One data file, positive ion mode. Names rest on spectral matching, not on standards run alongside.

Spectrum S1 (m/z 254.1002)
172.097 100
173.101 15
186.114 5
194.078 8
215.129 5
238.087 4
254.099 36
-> Ion C10H17NNaO5+, likely [M+Na]+ of C10H17NO5; structure open. Likely class: Carboxylic acids and derivatives. Estimated probability 0.91. Eluted at 11.0 min.
Annotated peaks: 254.099 = C10H17NNaO5+ (precursor); 194.078 = C8H13NNaO3+; 172.097 = C8H14NO3+
Chance of each structure for C10H17NO5 [M+Na]+: 2-[acetyl(2-acetyloxyethyl)amino]ethyl acetate, CC(=O)OCCN(CCOC(C)=O)C(C)=O: 0.42; (2-acetamido-3-acetyloxybutyl) acetate, CC(=O)NC(COC(C)=O)C(C)OC(C)=O: 0.04; CC(=O)OCC(COC(C)=O)N(C)C(C)=O (in silico): 0.03; not listed: 0.51

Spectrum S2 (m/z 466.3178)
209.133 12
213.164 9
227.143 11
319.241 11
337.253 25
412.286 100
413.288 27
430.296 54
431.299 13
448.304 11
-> Neutral formula C26H43NO6 ([M+H]+); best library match glycocholic acid, SMILES CC(CCC(O)=NCC(=O)O)C1CCC2C3C(O)CC4CC(O)CCC4(C)C3CC(O)C12C. Eluted at 3.0 min.
Annotated peaks: 448.304 = C26H42NO5+; 430.296 = C26H40NO4+; 412.286 = C26H38NO3+; 337.253 = C24H33O+; 319.241 = C24H31+; 227.143 = C16H19O+; 213.164 = C16H21+; 209.133 = C16H17+

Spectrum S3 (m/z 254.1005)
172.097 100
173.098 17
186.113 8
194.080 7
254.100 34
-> Ion C10H17NNaO5+, likely [M+Na]+ of C10H17NO5; structure open. Estimated probability 0.91. Eluted at 10.5 min.
Annotated peaks: 254.100 = C10H17NNaO5+ (precursor); 194.080 = C10H12NO3+; 186.113 = C9H16NO3+; 172.097 = C8H14NO3+
Chance of each structure for C10H17NO5 [M+Na]+: 2-[acetyl(2-acetyloxyethyl)amino]ethyl acetate, CC(=O)OCCN(CCOC(C)=O)C(C)=O: 0.42; (2-acetamido-3-acetyloxybutyl) acetate, CC(=O)NC(COC(C)=O)C(C)OC(C)=O: 0.04; CC(=O)OCC(COC(C)=O)N(C)C(C)=O (in silico): 0.03; not listed: 0.51

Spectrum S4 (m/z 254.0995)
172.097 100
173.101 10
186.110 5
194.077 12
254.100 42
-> Ion C10H17NNaO5+, likely [M+Na]+ of C10H17NO5; structure open. Estimated probability 0.91. Eluted at 12.1 min.
Annotated peaks: 254.100 = C10H17NNaO5+ (precursor); 172.097 = C8H14NO3+
Chance of each structure for C10H17NO5 [M+Na]+: 2-[acetyl(2-acetyloxyethyl)amino]ethyl acetate, CC(=O)OCCN(CCOC(C)=O)C(C)=O: 0.42; (2-acetamido-3-acetyloxybutyl) acetate, CC(=O)NC(COC(C)=O)C(C)OC(C)=O: 0.04; CC(=O)OCC(COC(C)=O)N(C)C(C)=O (in silico): 0.03; not listed: 0.51

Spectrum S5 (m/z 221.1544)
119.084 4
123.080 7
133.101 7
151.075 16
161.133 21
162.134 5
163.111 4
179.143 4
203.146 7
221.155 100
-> Ion formula C14H21O2+; adduct and structure open. Estimated probability 1.00. Eluted at 3.9 min.
Annotated peaks: 221.155 = C14H21O2+ (precursor); 179.143 = C12H19O+; 163.111 = C11H15O+; 161.133 = C12H17+; 151.075 = C9H11O2+; 133.101 = C10H13+; 123.080 = C8H11O+; 119.084 = C9H11+

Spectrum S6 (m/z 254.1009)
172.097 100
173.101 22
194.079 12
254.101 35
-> Ion C10H17NNaO5+, likely [M+Na]+ of C10H17NO5; structure open. Estimated probability 0.91. Eluted at 11.1 min.
Annotated peaks: 254.101 = C10H17NNaO5+ (precursor); 194.079 = C8H13NNaO3+; 172.097 = C8H14NO3+
Chance of each structure for C10H17NO5 [M+Na]+: 2-[acetyl(2-acetyloxyethyl)amino]ethyl acetate, CC(=O)OCCN(CCOC(C)=O)C(C)=O: 0.42; (2-acetamido-3-acetyloxybutyl) acetate, CC(=O)NC(COC(C)=O)C(C)OC(C)=O: 0.04; CC(=O)OCC(COC(C)=O)N(C)C(C)=O (in silico): 0.03; not listed: 0.51

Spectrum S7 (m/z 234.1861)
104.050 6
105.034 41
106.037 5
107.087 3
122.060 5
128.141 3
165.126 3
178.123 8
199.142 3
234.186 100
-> Ion C15H24NO+, likely [M+H]+ of C15H23NO; structure open. Estimated probability 0.97. Eluted at 4.5 min.
Annotated peaks: 234.186 = C15H24NO+ (precursor); 178.123 = C11H16NO+; 122.060 = C7H8NO+; 105.034 = C7H5O+; 104.050 = C7H6N+
Chance of each structure for C15H23NO [M+H]+: N,N-dibutylbenzamide, CCCCN(CCCC)C(=O)c1ccccc1: 0.51; not listed: 0.49

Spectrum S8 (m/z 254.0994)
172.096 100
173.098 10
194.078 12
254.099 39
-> Ion C10H17NNaO5+, likely [M+Na]+ of C10H17NO5; structure open. Estimated probability 0.90. Eluted at 11.6 min.
Annotated peaks: 254.099 = C10H17NNaO5+ (precursor); 194.078 = C8H13NNaO3+; 172.096 = C8H14NO3+
Chance of each structure for C10H17NO5 [M+Na]+: 2-[acetyl(2-acetyloxyethyl)amino]ethyl acetate, CC(=O)OCCN(CCOC(C)=O)C(C)=O: 0.42; (2-acetamido-3-acetyloxybutyl) acetate, CC(=O)NC(COC(C)=O)C(C)OC(C)=O: 0.04; CC(=O)OCC(COC(C)=O)N(C)C(C)=O (in silico): 0.03; not listed: 0.51

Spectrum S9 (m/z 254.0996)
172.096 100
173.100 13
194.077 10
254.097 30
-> Ion C10H17NNaO5+, likely [M+Na]+ of C10H17NO5; structure open. Likely class: Carboxylic acids and derivatives. Estimated probability 0.91. Eluted at 12.1 min.
Annotated peaks: 254.097 = C10H17NNaO5+ (precursor); 172.096 = C8H14NO3+
Chance of each structure for C10H17NO5 [M+Na]+: 2-[acetyl(2-acetyloxyethyl)amino]ethyl acetate, CC(=O)OCCN(CCOC(C)=O)C(C)=O: 0.42; (2-acetamido-3-acetyloxybutyl) acetate, CC(=O)NC(COC(C)=O)C(C)OC(C)=O: 0.04; CC(=O)OCC(COC(C)=O)N(C)C(C)=O (in silico): 0.03; not listed: 0.51

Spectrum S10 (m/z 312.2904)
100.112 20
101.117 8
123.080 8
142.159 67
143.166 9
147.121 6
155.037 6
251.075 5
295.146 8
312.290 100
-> Ion formula C19H38NO2+; adduct and structure open. Estimated probability 1.00. Eluted at 3.0 min.
Annotated peaks: 312.290 = C19H38NO2+ (precursor); 142.159 = C9H20N+; 123.080 = C8H11O+; 100.112 = C6H14N+

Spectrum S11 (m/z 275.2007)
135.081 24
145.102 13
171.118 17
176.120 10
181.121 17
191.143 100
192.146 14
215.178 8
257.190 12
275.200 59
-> Ion formula C18H27O2+; adduct and structure open. Estimated probability 1.00. Eluted at 5.7 min.
Annotated peaks: 275.200 = C18H27O2+ (precursor); 257.190 = C18H25O+; 191.143 = C13H19O+; 181.121 = C11H17O2+; 171.118 = C13H15+; 135.081 = C9H11O+

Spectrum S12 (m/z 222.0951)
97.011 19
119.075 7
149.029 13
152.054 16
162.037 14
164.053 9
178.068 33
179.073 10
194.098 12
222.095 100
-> Ion formula probably C12H16NOS+. Estimated probability 0.72. Eluted at 3.4 min.
Annotated peaks: 222.095 = C12H16NOS+ (precursor); 194.098 = C11H16NS+; 178.068 = C10H12NS+; 164.053 = C9H10NS+; 162.037 = C9H8NS+; 152.054 = C8H10NS+; 149.029 = C8H7NS+•; 97.011 = C5H5S+

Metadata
Sample origin: Cyanobacteria
MS platform: maXis
Study: Cyanobacteria Plate 32 33 34
